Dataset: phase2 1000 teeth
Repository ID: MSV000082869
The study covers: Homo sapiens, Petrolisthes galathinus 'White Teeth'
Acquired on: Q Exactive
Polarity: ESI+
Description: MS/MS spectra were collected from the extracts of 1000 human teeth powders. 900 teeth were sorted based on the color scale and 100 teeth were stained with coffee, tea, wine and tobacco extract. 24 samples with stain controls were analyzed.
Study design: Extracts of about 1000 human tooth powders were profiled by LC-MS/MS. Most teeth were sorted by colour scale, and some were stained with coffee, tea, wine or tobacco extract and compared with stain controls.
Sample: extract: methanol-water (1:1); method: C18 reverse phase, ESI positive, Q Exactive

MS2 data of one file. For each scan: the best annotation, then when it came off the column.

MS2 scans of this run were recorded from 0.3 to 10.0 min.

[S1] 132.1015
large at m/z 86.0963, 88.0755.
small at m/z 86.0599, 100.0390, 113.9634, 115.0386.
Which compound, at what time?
Main product ions: 88.0755 C4H10NO+, 86.0963 C5H12N+, 86.0599 C4H8NO+. Ion C6H14NO2+, likely [M+H]+ of C6H13NO2; structure open. Class: Carboxylic acids and derivatives. Elutes at 0.5 min.
Ranked candidates for C6H13NO2 [M+H]+: Isoleucine, CCC(C)C(N)C(=O)O: 0.07; Leucine, CC(C)CC(N)C(=O)O: 0.04; none of these: 0.89

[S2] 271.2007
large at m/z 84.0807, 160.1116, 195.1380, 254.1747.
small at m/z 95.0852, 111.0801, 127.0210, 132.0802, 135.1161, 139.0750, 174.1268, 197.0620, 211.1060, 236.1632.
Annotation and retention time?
Assigned ions: 160.1116 C11H14N+, 84.0807 C5H10N+. Ion formula C14H27N2O3+; adduct and structure open. Elutes at 2.9 min.

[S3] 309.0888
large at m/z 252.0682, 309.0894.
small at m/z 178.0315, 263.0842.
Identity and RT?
Peaks explained: 263.0842 C13H15N2O2S+, 252.0682 C12H14NO3S+, 178.0315 C9H8NOS+. Ion formula probably C14H17N2O4S+. Elutes at 3.4 min.

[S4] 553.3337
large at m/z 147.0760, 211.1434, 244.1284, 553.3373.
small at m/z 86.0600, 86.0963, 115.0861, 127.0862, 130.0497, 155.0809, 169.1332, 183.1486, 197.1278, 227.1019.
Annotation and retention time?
Ion C26H45N6O7+, likely [M+H]+ of C26H44N6O7; structure open. Elutes at 1.9 min.
Ranked candidates for C26H44N6O7 [M+H]+: CC(C)CC(N)C(=O)N1CCCC1C(=O)NC(C(=O)N1CCCC1C(=O)NC(CCC(N)=O)C(=O)O)C(C)C: 0.54; none of these: 0.46

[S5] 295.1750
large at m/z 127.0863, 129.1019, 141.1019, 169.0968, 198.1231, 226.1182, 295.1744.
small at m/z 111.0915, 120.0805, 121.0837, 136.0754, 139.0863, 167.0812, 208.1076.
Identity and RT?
Ion C14H23N4O3+; neutral C14H22N4O3, RDBE 6; structure open. Elutes at 0.5 min.

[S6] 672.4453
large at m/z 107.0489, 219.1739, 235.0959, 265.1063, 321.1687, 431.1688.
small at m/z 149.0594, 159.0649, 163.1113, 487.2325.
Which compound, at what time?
Main product ions: 321.1687 C18H25O5+, 265.1063 C14H17O5+. Ion C39H62NO8+, likely [M+NH4]+ of C39H58O8; structure open. Class: Benzene and substituted derivatives. Elutes at 6.7 min.

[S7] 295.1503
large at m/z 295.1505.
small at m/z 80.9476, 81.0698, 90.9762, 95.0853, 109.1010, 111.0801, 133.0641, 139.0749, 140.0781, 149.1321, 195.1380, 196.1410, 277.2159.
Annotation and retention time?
Ion formula C14H24NaO5+; adduct and structure open. Another ion of the same compound would help confirm this. Elutes at 3.8 min.

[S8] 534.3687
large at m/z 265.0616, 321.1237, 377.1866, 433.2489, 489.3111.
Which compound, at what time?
Main product ions: 433.2489 C25H38O4P+, 377.1866 C21H30O4P+. Ion C31H53NO4P+; neutral C31H52NO4P, RDBE 7; structure open. Elutes at 7.4 min.
